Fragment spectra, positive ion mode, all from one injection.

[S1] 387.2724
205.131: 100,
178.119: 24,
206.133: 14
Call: Composition C20H36N4NaO2+; not identified further. Estimated probability 0.98. RT 3.5 min.
Peaks: 205.131 C10H18N2NaO+ (C10H18N2O lost)

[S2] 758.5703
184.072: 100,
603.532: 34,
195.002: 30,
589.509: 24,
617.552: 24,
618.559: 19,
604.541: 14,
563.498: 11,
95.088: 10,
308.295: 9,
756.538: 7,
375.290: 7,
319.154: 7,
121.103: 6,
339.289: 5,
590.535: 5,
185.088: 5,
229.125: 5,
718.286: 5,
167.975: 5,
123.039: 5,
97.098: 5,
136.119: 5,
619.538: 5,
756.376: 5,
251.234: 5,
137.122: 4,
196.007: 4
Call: Composition C42H81NO8P+; not identified further. Likely class: Glycerophospholipids. Estimated probability 0.97. RT 8.1 min.
Peaks: 121.103 C9H13+; 184.072 C9H12O4+•; 308.295 C20H38NO+; 339.289 C21H39O3+; 375.290 C24H39O3+; 604.541 C35H75NO4P+ (C7H6O4 lost); 617.552 C40H73O4+ (C2H8NO4P lost); 618.559 C36H77NO4P+ (C6H4O4 lost)

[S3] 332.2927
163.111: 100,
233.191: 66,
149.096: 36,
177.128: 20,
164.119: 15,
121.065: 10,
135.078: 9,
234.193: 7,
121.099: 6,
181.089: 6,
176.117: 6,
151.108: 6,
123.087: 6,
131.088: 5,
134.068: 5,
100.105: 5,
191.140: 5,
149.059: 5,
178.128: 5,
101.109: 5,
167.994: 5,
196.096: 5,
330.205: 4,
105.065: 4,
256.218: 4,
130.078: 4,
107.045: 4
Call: Composition C22H38NO+; not identified further. Estimated probability 0.98. RT 5.5 min.
Peaks: 121.065 C8H9O+; 149.096 C10H13O+ (C12H25N lost); 163.111 C11H15O+ (C11H23N lost); 164.119 C11H16O+•; 177.128 C12H17O+ (C10H21N lost); 233.191 C16H25O+ (C6H13N lost)

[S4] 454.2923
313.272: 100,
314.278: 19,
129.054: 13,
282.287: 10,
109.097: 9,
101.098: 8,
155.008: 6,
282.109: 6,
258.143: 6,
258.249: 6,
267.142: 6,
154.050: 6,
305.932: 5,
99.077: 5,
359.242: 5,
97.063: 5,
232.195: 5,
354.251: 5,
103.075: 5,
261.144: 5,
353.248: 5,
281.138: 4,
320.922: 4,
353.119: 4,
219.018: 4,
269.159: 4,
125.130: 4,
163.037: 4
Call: lysophosphatidylethanolamine; LPE 16:0; C21H44NO7P; [M+H]+. Branching and the place of the chain on the backbone are not determined. RT 6.0 min.
Peaks: 103.075 C5H11O2+; 129.054 C6H9O3+; 154.050 C7H8NO3+; 282.109 C10H21NO6P+ (C11H24O lost); 313.272 C19H37O3+ (C2H8NO4P lost)

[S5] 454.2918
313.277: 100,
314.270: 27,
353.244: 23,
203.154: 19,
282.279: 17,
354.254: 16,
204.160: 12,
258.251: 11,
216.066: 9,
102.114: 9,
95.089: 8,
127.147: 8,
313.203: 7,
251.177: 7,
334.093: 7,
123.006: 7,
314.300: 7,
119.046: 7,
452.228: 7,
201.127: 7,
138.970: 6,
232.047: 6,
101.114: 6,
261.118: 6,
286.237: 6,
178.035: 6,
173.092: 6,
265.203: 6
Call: LPE 16:0, C21H44NO7P, [M+H]+; lysophosphatidylethanolamine by its class-specific fragments. The spectrum gives chain length, not branching or attachment site. RT 5.9 min.
Peaks: 127.147 C9H19+; 201.127 C14H17O+; 204.160 C10H22NO3+; 251.177 C12H28O3P+; 282.279 C18H36NO+ (C3H9O6P lost); 286.237 C16H32NO3+ (C5H13O4P lost); 314.270 C18H36NO3+ (C3H9O4P lost); 353.244 C17H38O5P+ (C4H7NO2 lost)

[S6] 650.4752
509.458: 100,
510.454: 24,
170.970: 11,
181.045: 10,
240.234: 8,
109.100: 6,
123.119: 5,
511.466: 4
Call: PE 29:0, C34H68NO8P, [M+H]+; phosphatidylethanolamine by its class-specific fragments. Only the total of carbons and double bonds is known. RT 9.0 min.
Peaks: 109.100 C8H13+; 240.234 C15H30NO+; 509.458 C32H61O4+ (C2H8NO4P lost); 510.454 C31H60NO4+ (C3H9O4P lost)

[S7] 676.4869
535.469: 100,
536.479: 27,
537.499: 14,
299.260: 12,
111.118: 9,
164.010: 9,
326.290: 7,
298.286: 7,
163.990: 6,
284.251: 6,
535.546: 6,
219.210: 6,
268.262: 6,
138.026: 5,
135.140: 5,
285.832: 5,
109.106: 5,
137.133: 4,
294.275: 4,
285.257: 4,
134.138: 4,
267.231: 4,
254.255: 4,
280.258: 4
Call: Level 3: PE 31:1 | C36H70NO8P | [M+H]+. RT 12.2 min.
Peaks: 111.118 C8H15+; 137.133 C10H17+; 164.010 C4H7NO4P+; 219.210 C16H27+; 267.231 C17H31O2+; 268.262 C17H34NO+; 285.257 C21H33+; 535.469 C34H63O4+ (C2H8NO4P lost); 536.479 C30H67NO4P+ (C6H4O4 lost)

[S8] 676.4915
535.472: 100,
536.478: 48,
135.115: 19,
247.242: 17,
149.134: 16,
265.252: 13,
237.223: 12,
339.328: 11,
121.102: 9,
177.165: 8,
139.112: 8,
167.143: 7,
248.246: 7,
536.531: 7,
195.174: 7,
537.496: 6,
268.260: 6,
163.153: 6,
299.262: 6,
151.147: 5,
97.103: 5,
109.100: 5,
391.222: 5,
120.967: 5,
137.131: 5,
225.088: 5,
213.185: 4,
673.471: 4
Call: PE 31:1, C36H70NO8P, [M+H]+; phosphatidylethanolamine by its class-specific fragments. RT 9.3 min.
Peaks: 109.100 C8H13+; 121.102 C9H13+; 139.112 C9H15O+; 149.134 C11H17+; 151.147 C11H19+; 167.143 C11H19O+; 177.165 C13H21+; 195.174 C13H23O+; 213.185 C13H25O2+; 225.088 C8H18O5P+; 237.223 C16H29O+; 247.242 C18H31+; 265.252 C18H33O+; 339.328 C22H43O2+; 391.222 C19H36O6P+; 535.472 C34H63O4+ (C2H8NO4P lost)

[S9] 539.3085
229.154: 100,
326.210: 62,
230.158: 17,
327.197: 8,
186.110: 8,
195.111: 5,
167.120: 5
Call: Ion C26H43N4O8+, likely [M+H]+ of C26H42N4O8; structure open. Likely class: Polypeptides. Estimated probability 0.95. RT 3.8 min.
Peaks: 229.154 C11H21N2O3+; 327.197 C21H27O3+

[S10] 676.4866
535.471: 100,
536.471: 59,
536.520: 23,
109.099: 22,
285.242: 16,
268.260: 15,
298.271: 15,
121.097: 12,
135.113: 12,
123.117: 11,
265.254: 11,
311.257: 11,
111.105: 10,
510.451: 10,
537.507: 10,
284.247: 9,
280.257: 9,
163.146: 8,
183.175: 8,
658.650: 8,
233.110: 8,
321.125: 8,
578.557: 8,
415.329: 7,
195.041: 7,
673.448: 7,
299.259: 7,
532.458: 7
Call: PE 31:1, C36H70NO8P, [M+H]+; phosphatidylethanolamine by its class-specific fragments. RT 12.2 min.
Peaks: 123.117 C9H15+; 183.175 C12H23O+; 195.041 C6H12O5P+; 265.254 C18H33O+; 285.242 C17H33O3+; 299.259 C18H35O3+; 311.257 C19H35O3+; 321.125 C17H22O4P+; 510.451 C31H60NO4+ (C5H11O4P lost); 535.471 C34H63O4+ (C2H8NO4P lost)

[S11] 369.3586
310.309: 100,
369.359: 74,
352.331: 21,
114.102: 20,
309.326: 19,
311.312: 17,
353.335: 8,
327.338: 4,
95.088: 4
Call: Composition C21H45N4O+; not identified further. Likely class: Carboximidic acids and derivatives. Estimated probability 1.00. RT 6.1 min.
Peaks: 114.102 C5H12N3+; 309.326 C20H41N2+ (CH4N2O lost); 327.338 C20H43N2O+ (CH2N2 lost); 352.331 C21H42N3O+ (NH3 lost); 369.359 precursor

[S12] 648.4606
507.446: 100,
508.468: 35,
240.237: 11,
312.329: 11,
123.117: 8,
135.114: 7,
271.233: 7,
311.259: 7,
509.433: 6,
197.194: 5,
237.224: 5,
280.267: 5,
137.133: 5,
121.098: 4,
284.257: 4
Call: PE 29:1, C34H66NO8P, [M+H]+; phosphatidylethanolamine by its class-specific fragments. RT 8.5 min.
Peaks: 123.117 C9H15+; 137.133 C10H17+; 284.257 C17H34NO2+; 311.259 C19H35O3+; 312.329 C20H42NO+; 509.433 C28H62O5P+ (C6H5NO3 lost)

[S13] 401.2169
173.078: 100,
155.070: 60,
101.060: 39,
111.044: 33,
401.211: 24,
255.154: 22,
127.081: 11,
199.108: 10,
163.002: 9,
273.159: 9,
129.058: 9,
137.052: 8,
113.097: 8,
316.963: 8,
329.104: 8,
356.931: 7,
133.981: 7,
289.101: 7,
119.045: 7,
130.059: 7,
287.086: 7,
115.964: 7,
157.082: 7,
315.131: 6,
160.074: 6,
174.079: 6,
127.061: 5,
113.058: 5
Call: Unassigned. RT 5.5 min.

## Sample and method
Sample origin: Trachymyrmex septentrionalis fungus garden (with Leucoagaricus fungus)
MS platform: maXis
Sample: material: fungus garden; extract: dichloromethane-methanol 2:1; setting: Georgia (colony collection site); health: healthy; method: UPLC C18 reversed phase, maXis Q-TOF, ESI positive; latitude and longitude as deposited: 33.01 N, 81.90 W
Study: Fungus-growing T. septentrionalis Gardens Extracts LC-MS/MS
